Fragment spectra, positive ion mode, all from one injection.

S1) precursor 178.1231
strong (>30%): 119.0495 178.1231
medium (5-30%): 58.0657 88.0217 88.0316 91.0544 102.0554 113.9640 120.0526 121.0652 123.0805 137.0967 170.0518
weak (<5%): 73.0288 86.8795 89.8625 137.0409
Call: The ion is C11H16NO+. RT = 344 s.
Ranked candidates for C11H16NO [M]+: (2-formylphenyl)methyl-trimethylazanium, C[N+](C)(C)Cc1ccccc1C=O 0.08; [(E)-2-(4-hydroxyphenyl)ethenyl]-trimethylazanium, C[N+](C)(C)C=Cc1ccc(O)cc1 0.05; none of these 0.87
Fragment ions: 58.0657 = C3H8N+; 88.0316 = C7H4+•; 91.0544 = C7H7+ loss of C4H9NO; 119.0495 = C8H7O+ loss of C3H9N; 121.0652 = C8H9O+ loss of C3H7N; 123.0805 = C8H11O+ loss of C3H5N; 137.0967 = C9H13O+ loss of C2H3N; 178.1231 = precursor

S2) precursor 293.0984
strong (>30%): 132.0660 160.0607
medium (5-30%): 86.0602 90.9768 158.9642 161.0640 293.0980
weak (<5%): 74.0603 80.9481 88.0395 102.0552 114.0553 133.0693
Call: Neutral formula C10H16N2O8 ([M+H]+); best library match EDTA, SMILES O=C(O)CN(CCN(CC(=O)O)CC(=O)O)CC(=O)O. RT = 357 s.
Fragment ions: 74.0603 = C3H8NO+; 86.0602 = C4H8NO+; 88.0395 = C3H6NO2+; 102.0552 = C4H8NO2+; 114.0553 = C5H8NO2+; 132.0660 = C5H10NO3+; 160.0607 = C6H10NO4+ from *CCN(CC(=O)O)CC(=O)O; 293.0980 = precursor

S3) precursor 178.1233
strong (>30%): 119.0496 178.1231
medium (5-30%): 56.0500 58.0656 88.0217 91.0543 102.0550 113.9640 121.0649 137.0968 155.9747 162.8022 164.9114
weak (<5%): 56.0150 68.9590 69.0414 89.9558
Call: The ion is C11H16NO+. RT = 365 s.
Ranked candidates for C11H16NO [M]+: trimethyl(phenacyl)azanium, C[N+](C)(C)CC(=O)c1ccccc1 0.26; (2-formylphenyl)methyl-trimethylazanium, C[N+](C)(C)Cc1ccccc1C=O 0.20; (3-formylphenyl)methyl-trimethylazanium, C[N+](C)(C)Cc1cccc(C=O)c1 0.13; [(E)-2-(4-hydroxyphenyl)ethenyl]-trimethylazanium, C[N+](C)(C)C=Cc1ccc(O)cc1 0.12; (4-formylphenyl)methyl-trimethylazanium, C[N+](C)(C)Cc1ccc(C=O)cc1 0.05; none of these 0.24
Fragment ions: 56.0500 = C3H6N+; 58.0656 = C3H8N+; 91.0543 = C7H7+ loss of C4H9NO; 119.0496 = C8H7O+ loss of C3H9N; 121.0649 = C8H9O+ loss of C3H7N; 137.0968 = C9H13O+ loss of C2H3N; 178.1231 = precursor

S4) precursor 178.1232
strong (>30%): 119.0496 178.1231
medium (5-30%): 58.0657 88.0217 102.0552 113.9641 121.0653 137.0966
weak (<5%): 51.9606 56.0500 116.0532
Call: The ion is C11H16NO+. RT = 375 s.
Ranked candidates for C11H16NO [M]+: (2-formylphenyl)methyl-trimethylazanium, C[N+](C)(C)Cc1ccccc1C=O 0.08; [(E)-2-(4-hydroxyphenyl)ethenyl]-trimethylazanium, C[N+](C)(C)C=Cc1ccc(O)cc1 0.05; none of these 0.87
Fragment ions: 56.0500 = C3H6N+; 58.0657 = C3H8N+; 119.0496 = C8H7O+ loss of C3H9N; 121.0653 = C8H9O+ loss of C3H7N; 137.0966 = C9H13O+ loss of C2H3N; 178.1231 = precursor

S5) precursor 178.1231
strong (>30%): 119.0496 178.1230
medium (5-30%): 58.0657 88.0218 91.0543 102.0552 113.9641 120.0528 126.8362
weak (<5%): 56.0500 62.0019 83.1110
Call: The ion is C11H16NO+. RT = 410 s.
Ranked candidates for C11H16NO [M]+: trimethyl(phenacyl)azanium, C[N+](C)(C)CC(=O)c1ccccc1 0.26; (2-formylphenyl)methyl-trimethylazanium, C[N+](C)(C)Cc1ccccc1C=O 0.20; (3-formylphenyl)methyl-trimethylazanium, C[N+](C)(C)Cc1cccc(C=O)c1 0.13; [(E)-2-(4-hydroxyphenyl)ethenyl]-trimethylazanium, C[N+](C)(C)C=Cc1ccc(O)cc1 0.12; (4-formylphenyl)methyl-trimethylazanium, C[N+](C)(C)Cc1ccc(C=O)cc1 0.05; none of these 0.24
Fragment ions: 56.0500 = C3H6N+; 58.0657 = C3H8N+; 62.0019 = C4N+; 91.0543 = C7H7+ loss of C4H9NO; 119.0496 = C8H7O+ loss of C3H9N; 178.1230 = precursor

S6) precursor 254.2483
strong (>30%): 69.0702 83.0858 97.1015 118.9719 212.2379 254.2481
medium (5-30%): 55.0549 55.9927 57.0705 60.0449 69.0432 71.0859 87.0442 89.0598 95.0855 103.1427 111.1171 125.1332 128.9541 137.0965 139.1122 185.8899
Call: The ion is C16H32NO+. RT = 425 s.
Ranked candidates: N-[(Z)-tetradec-9-enyl]acetamide, CCCCC=CCCCCCCCCNC(C)=O as [M+H]+ 0.17; N-(3-hydroxytetradecan-2-yl)acetamide, CCCCCCCCCCCC(O)C(C)NC(C)=O as [M+H-H2O]+ 0.11; none of these 0.72
Fragment ions: 55.0549 = C4H7+; 57.0705 = C4H9+; 60.0449 = C2H6NO+; 69.0702 = C5H9+; 71.0859 = C5H11+; 83.0858 = C6H11+; 95.0855 = C7H11+; 97.1015 = C7H13+; 111.1171 = C8H15+; 125.1332 = C9H17+; 137.0965 = C9H13O+; 139.1122 = C9H15O+; 212.2379 = C14H30N+ loss of C2H2O; 254.2481 = precursor

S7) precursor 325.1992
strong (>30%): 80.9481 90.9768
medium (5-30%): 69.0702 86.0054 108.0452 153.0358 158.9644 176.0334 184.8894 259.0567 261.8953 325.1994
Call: Unknown. RT = 425 s

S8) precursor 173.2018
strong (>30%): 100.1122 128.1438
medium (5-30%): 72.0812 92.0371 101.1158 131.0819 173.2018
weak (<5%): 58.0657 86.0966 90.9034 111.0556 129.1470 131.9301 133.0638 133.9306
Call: C10H25N2+; most likely C10H24N2 as [M+H]+. No structure assigned. Class: Organonitrogen compounds. RT = 426 s.
Ranked candidates for C10H24N2 [M+H]+: 1-N,1-N,3-N-triethylbutane-1,3-diamine, CCNC(C)CCN(CC)CC 0.14; none of these 0.86
Fragment ions: 72.0812 = C4H10N+; 86.0966 = C5H12N+ loss of C5H13N; 100.1122 = C6H14N+ loss of C4H11N; 128.1438 = C8H18N+ loss of C2H7N; 173.2018 = precursor

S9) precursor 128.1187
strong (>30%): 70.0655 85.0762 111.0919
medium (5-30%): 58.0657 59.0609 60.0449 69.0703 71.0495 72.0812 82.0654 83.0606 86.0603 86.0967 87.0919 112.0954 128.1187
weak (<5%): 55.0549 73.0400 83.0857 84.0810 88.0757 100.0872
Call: The ion is C6H14N3+. RT = 428 s.
Ranked candidates for C6H13N3 [M+H]+: 2-(2-methyl-4,5-dihydroimidazol-1-yl)ethanamine, CC1=NCCN1CCN 0.10; none of these 0.90
Fragment ions: 58.0657 = C3H8N+ loss of C3H6N2; 59.0609 = C2H7N2+ loss of C4H7N; 69.0703 = C5H9+ loss of CH5N3; 70.0655 = C4H8N+ loss of C2H6N2; 72.0812 = C4H10N+ loss of C2H4N2; 82.0654 = C5H8N+ loss of CH6N2; 83.0606 = C4H7N2+ loss of C2H7N; 84.0810 = C5H10N+ loss of CH4N2; 85.0762 = C4H9N2+ loss of C2H5N; 86.0967 = C5H12N+ loss of CH2N2; 87.0919 = C4H11N2+ loss of C2H3N; 100.0872 = C4H10N3+ loss of C2H4; 111.0919 = C6H11N2+ loss of NH3; 128.1187 = precursor

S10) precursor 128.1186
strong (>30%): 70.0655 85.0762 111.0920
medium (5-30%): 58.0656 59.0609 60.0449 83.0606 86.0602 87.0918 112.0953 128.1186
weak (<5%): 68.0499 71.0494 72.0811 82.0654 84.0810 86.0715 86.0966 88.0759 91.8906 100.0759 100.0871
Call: The ion is C6H14N3+. RT = 438 s.
Ranked candidates for C6H13N3 [M+H]+: 2-(2-methyl-4,5-dihydroimidazol-1-yl)ethanamine, CC1=NCCN1CCN 0.10; none of these 0.90
Fragment ions: 58.0656 = C3H8N+ loss of C3H6N2; 59.0609 = C2H7N2+ loss of C4H7N; 70.0655 = C4H8N+ loss of C2H6N2; 83.0606 = C4H7N2+ loss of C2H7N; 84.0810 = C5H10N+ loss of CH4N2; 85.0762 = C4H9N2+ loss of C2H5N; 87.0918 = C4H11N2+ loss of C2H3N; 111.0920 = C6H11N2+ loss of NH3; 128.1186 = precursor

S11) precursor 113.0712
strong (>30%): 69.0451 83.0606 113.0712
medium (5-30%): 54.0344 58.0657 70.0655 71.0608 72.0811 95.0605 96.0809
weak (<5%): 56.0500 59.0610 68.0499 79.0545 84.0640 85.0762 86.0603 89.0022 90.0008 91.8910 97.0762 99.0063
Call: The ion is C5H9N2O+. RT = 440 s.
Fragment ions: 54.0344 = C3H4N+ loss of C2H5NO; 56.0500 = C3H6N+ loss of C2H3NO; 58.0657 = C3H8N+ loss of C2HNO; 59.0610 = C2H7N2+ loss of C3H2O; 68.0499 = C4H6N+ loss of CH3NO; 69.0451 = C3H5N2+ loss of C2H4O; 70.0655 = C4H8N+ loss of HNCO; 71.0608 = C3H7N2+ loss of C2H2O; 83.0606 = C4H7N2+ loss of CH2O; 85.0762 = C4H9N2+ loss of CO; 95.0605 = C5H7N2+ loss of H2O; 113.0712 = precursor

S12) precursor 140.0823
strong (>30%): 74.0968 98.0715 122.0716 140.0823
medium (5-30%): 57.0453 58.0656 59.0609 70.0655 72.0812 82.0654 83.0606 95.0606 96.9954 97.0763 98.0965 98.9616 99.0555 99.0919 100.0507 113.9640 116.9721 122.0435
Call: C6H10N3O+; most likely C6H9N3O as [M+H]+. No structure assigned. RT = 441 s.
Fragment ions: 57.0453 = C2H5N2+ loss of C4H5NO; 58.0656 = C3H8N+ loss of C3H2N2O; 59.0609 = C2H7N2+ loss of C4H3NO; 70.0655 = C4H8N+ loss of C2H2N2O; 72.0812 = C4H10N+ loss of C2N2O; 82.0654 = C5H8N+ loss of CH2N2O; 83.0606 = C4H7N2+ loss of C2H3NO; 95.0606 = C5H7N2+ loss of CH3NO; 97.0763 = C5H9N2+ loss of HNCO; 98.0715 = C4H8N3+ loss of C2H2O; 99.0555 = C4H7N2O+ loss of C2H3N; 100.0507 = C3H6N3O+ loss of C3H4; 122.0716 = C6H8N3+ loss of H2O; 140.0823 = precursor

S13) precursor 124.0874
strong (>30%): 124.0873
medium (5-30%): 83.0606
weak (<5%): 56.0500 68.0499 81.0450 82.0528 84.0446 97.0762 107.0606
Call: The ion is C6H10N3+. RT = 443 s.
Fragment ions: 56.0500 = C3H6N+ loss of C3H4N2; 68.0499 = C4H6N+ loss of C2H4N2; 81.0450 = C4H5N2+ loss of C2H5N; 83.0606 = C4H7N2+ loss of C2H3N; 97.0762 = C5H9N2+ loss of HCN; 107.0606 = C6H7N2+ loss of NH3; 124.0873 = precursor

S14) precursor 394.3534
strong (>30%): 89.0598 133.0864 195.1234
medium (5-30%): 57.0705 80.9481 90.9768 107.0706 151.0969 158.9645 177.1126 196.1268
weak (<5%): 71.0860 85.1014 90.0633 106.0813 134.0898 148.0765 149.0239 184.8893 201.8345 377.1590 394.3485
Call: C21H48NO5+; most likely C21H44O5 as [M+NH4]+. No structure assigned. Class: Organooxygen compounds. RT = 446 s.
Ranked candidates for C21H44O5 [M+NH4]+: 2-[2-[2-(2-tridecoxyethoxy)ethoxy]ethoxy]ethanol, CCCCCCCCCCCCCOCCOCCOCCOCCO 0.13; 2-[2-[2-(2-tridecan-7-yloxyethoxy)ethoxy]ethoxy]ethanol, CCCCCCC(CCCCCC)OCCOCCOCCOCCO 0.06; CCCCCCCCCCCC(C)OCCOCCOCCOCCO (in silico) 0.04; none of these 0.77
Fragment ions: 57.0705 = C4H9+; 107.0706 = C4H11O3+; 151.0969 = C6H15O4+; 195.1234 = C8H19O5+

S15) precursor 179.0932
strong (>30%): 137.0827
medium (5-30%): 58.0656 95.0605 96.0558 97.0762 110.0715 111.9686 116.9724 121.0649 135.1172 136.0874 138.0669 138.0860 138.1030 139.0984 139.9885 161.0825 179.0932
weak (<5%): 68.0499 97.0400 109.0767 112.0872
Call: The ion is C8H11N4O+. RT = 447 s.
Fragment ions: 58.0656 = C3H8N+; 68.0499 = C4H6N+; 95.0605 = C5H7N2+ loss of C3H4N2O; 96.0558 = C4H6N3+ loss of C4H5NO; 97.0400 = C4H5N2O+ loss of C4H6N2; 97.0762 = C5H9N2+ loss of C3H2N2O; 110.0715 = C5H8N3+ loss of C3H3NO; 136.0874 = C7H10N3+ loss of HNCO; 137.0827 = C6H9N4+ loss of C2H2O; 138.0669 = C6H8N3O+ loss of C2H3N; 161.0825 = C8H9N4+ loss of H2O; 179.0932 = precursor

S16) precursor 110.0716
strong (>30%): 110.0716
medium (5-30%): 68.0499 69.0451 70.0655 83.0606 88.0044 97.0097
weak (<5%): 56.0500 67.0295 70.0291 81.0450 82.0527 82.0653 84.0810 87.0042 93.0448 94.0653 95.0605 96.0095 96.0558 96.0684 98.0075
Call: The ion is C5H8N3+. RT = 449 s.
Fragment ions: 56.0500 = C3H6N+ loss of C2H2N2; 67.0295 = C3H3N2+ loss of C2H5N; 68.0499 = C4H6N+ loss of CH2N2; 69.0451 = C3H5N2+ loss of C2H3N; 70.0655 = C4H8N+ loss of CN2; 83.0606 = C4H7N2+ loss of HCN; 93.0448 = C5H5N2+ loss of NH3; 96.0558 = C4H6N3+ loss of CH2; 110.0716 = precursor

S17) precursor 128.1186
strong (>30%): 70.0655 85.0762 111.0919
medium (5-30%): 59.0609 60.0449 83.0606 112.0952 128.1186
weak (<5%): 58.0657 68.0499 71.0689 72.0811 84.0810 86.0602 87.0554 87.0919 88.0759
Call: The ion is C6H14N3+. RT = 449 s.
Ranked candidates for C6H13N3 [M+H]+: 2-(2-methyl-4,5-dihydroimidazol-1-yl)ethanamine, CC1=NCCN1CCN 0.10; none of these 0.90
Fragment ions: 59.0609 = C2H7N2+ loss of C4H7N; 70.0655 = C4H8N+ loss of C2H6N2; 83.0606 = C4H7N2+ loss of C2H7N; 85.0762 = C4H9N2+ loss of C2H5N; 111.0919 = C6H11N2+ loss of NH3; 128.1186 = precursor

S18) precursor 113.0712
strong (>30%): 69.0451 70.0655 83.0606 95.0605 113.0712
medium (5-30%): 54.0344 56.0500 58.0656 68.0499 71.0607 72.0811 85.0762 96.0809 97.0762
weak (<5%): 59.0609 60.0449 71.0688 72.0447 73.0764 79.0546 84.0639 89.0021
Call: C5H9N2O+; most likely C5H8N2O as [M+H]+. No structure assigned. RT = 450 s.
Fragment ions: 54.0344 = C3H4N+ loss of C2H5NO; 56.0500 = C3H6N+ loss of C2H3NO; 58.0656 = C3H8N+ loss of C2HNO; 59.0609 = C2H7N2+ loss of C3H2O; 60.0449 = C2H6NO+ loss of C3H3N; 68.0499 = C4H6N+ loss of CH3NO; 69.0451 = C3H5N2+ loss of C2H4O; 70.0655 = C4H8N+ loss of HNCO; 71.0607 = C3H7N2+ loss of C2H2O; 72.0447 = C3H6NO+ loss of C2H3N; 83.0606 = C4H7N2+ loss of CH2O; 85.0762 = C4H9N2+ loss of CO; 95.0605 = C5H7N2+ loss of H2O; 113.0712 = precursor

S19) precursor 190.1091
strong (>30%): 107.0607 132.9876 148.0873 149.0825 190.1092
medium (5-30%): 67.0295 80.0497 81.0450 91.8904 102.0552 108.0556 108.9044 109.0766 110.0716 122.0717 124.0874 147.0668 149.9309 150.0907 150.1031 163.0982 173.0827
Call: The ion is C9H12N5+. RT = 453 s.
Fragment ions: 67.0295 = C3H3N2+; 80.0497 = C5H6N+; 81.0450 = C4H5N2+; 107.0607 = C6H7N2+ loss of C3H5N3; 108.0556 = C5H6N3+ loss of C4H6N2; 109.0766 = C6H9N2+ loss of C3H3N3; 110.0716 = C5H8N3+ loss of C4H4N2; 122.0717 = C6H8N3+ loss of C3H4N2; 124.0874 = C6H10N3+ loss of C3H2N2; 147.0668 = C7H7N4+ loss of C2H5N; 148.0873 = C8H10N3+ loss of CH2N2; 149.0825 = C7H9N4+ loss of C2H3N; 150.0907 = C7H10N4+•; 150.1031 = C8H12N3+ loss of CN2; 163.0982 = C8H11N4+ loss of HCN; 173.0827 = C9H9N4+ loss of NH3; 190.1092 = precursor

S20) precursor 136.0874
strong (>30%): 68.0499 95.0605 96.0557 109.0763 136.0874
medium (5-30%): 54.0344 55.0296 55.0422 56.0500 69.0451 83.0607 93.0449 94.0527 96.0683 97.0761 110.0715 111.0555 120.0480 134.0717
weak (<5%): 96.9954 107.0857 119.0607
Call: The ion is C7H10N3+. RT = 456 s.
Fragment ions: 54.0344 = C3H4N+ loss of C4H6N2; 55.0296 = C2H3N2+ loss of C5H7N; 56.0500 = C3H6N+ loss of C4H4N2; 68.0499 = C4H6N+ loss of C3H4N2; 69.0451 = C3H5N2+ loss of C4H5N; 83.0607 = C4H7N2+ loss of C3H3N; 93.0449 = C5H5N2+ loss of C2H5N; 94.0527 = C5H6N2+•; 95.0605 = C5H7N2+ loss of C2H3N; 96.0557 = C4H6N3+ loss of C3H4; 97.0761 = C5H9N2+ loss of C2HN; 109.0763 = C6H9N2+ loss of HCN; 110.0715 = C5H8N3+ loss of C2H2; 119.0607 = C7H7N2+ loss of NH3; 136.0874 = precursor

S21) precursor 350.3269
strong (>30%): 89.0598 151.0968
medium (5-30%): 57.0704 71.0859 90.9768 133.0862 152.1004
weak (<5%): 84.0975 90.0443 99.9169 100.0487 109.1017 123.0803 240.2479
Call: C19H44NO4+; most likely C19H40O4 as [M+NH4]+. No structure assigned. RT = 457 s.
Ranked candidates for C19H40O4 [M+NH4]+: 2-[2-(2-tridecoxyethoxy)ethoxy]ethanol, CCCCCCCCCCCCCOCCOCCOCCO 0.50; 2-[2-(2-tridecan-2-yloxyethoxy)ethoxy]ethanol, CCCCCCCCCCCC(C)OCCOCCOCCO 0.09; none of these 0.41
Fragment ions: 57.0704 = C4H9+; 71.0859 = C5H11+; 109.1017 = C8H13+; 123.0803 = C8H11O+; 151.0968 = C6H15O4+

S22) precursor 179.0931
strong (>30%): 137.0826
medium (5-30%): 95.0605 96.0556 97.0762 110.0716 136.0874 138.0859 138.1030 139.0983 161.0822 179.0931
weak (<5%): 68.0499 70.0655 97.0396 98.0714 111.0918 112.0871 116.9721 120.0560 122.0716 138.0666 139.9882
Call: The ion is C8H11N4O+. RT = 458 s.
Fragment ions: 95.0605 = C5H7N2+ loss of C3H4N2O; 96.0556 = C4H6N3+ loss of C4H5NO; 97.0396 = C4H5N2O+ loss of C4H6N2; 97.0762 = C5H9N2+ loss of C3H2N2O; 110.0716 = C5H8N3+ loss of C3H3NO; 120.0560 = C6H6N3+ loss of C2H5NO; 136.0874 = C7H10N3+ loss of HNCO; 137.0826 = C6H9N4+ loss of C2H2O; 138.0666 = C6H8N3O+ loss of C2H3N; 161.0822 = C8H9N4+ loss of H2O; 179.0931 = precursor

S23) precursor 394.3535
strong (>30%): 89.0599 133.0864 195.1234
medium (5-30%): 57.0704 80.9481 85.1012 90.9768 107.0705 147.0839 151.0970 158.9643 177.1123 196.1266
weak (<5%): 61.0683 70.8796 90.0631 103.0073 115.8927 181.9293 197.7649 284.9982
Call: C21H48NO5+; most likely C21H44O5 as [M+NH4]+. No structure assigned. RT = 458 s.
Ranked candidates for C21H44O5 [M+NH4]+: 2-[2-[2-(2-tridecoxyethoxy)ethoxy]ethoxy]ethanol, CCCCCCCCCCCCCOCCOCCOCCOCCO 0.13; 2-[2-[2-(2-tridecan-7-yloxyethoxy)ethoxy]ethoxy]ethanol, CCCCCCC(CCCCCC)OCCOCCOCCOCCO 0.06; CCCCCCCCCCCC(C)OCCOCCOCCOCCO (in silico) 0.04; none of these 0.77
Fragment ions: 57.0704 = C4H9+; 85.1012 = C6H13+; 107.0705 = C4H11O3+; 151.0970 = C6H15O4+; 195.1234 = C8H19O5+

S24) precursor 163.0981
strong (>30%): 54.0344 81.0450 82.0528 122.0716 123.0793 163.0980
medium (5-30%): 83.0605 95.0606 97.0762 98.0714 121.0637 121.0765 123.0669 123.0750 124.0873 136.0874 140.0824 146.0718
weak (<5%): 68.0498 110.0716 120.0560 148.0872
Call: The ion is C8H11N4+. RT = 458 s.
Fragment ions: 54.0344 = C3H4N+; 81.0450 = C4H5N2+ loss of C4H6N2; 83.0605 = C4H7N2+ loss of C4H4N2; 95.0606 = C5H7N2+ loss of C3H4N2; 97.0762 = C5H9N2+ loss of C3H2N2; 98.0714 = C4H8N3+ loss of C4H3N; 110.0716 = C5H8N3+ loss of C3H3N; 120.0560 = C6H6N3+ loss of C2H5N; 121.0765 = C7H9N2+ loss of CH2N2; 122.0716 = C6H8N3+ loss of C2H3N; 123.0669 = C5H7N4+ loss of C3H4; 123.0793 = C6H9N3+•; 124.0873 = C6H10N3+ loss of C2HN; 136.0874 = C7H10N3+ loss of HCN; 146.0718 = C8H8N3+ loss of NH3; 163.0980 = precursor

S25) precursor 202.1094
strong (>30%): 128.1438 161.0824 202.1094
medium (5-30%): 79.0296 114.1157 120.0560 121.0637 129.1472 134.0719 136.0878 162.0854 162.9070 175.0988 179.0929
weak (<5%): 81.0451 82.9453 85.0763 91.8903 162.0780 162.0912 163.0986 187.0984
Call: The ion is C10H12N5+. RT = 460 s.
Fragment ions: 79.0296 = C4H3N2+; 81.0451 = C4H5N2+; 85.0763 = C4H9N2+; 120.0560 = C6H6N3+ loss of C4H6N2; 134.0719 = C7H8N3+ loss of C3H4N2; 136.0878 = C7H10N3+ loss of C3H2N2; 161.0824 = C8H9N4+ loss of C2H3N; 162.0780 = C7H8N5+ loss of C3H4; 175.0988 = C9H11N4+ loss of HCN; 202.1094 = precursor

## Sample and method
Organism: Rattus norvegicus
Mass spectrometer: Q Exactive
This injection: sex: female
Data set: Nicotine Feeding Response Metabolomics
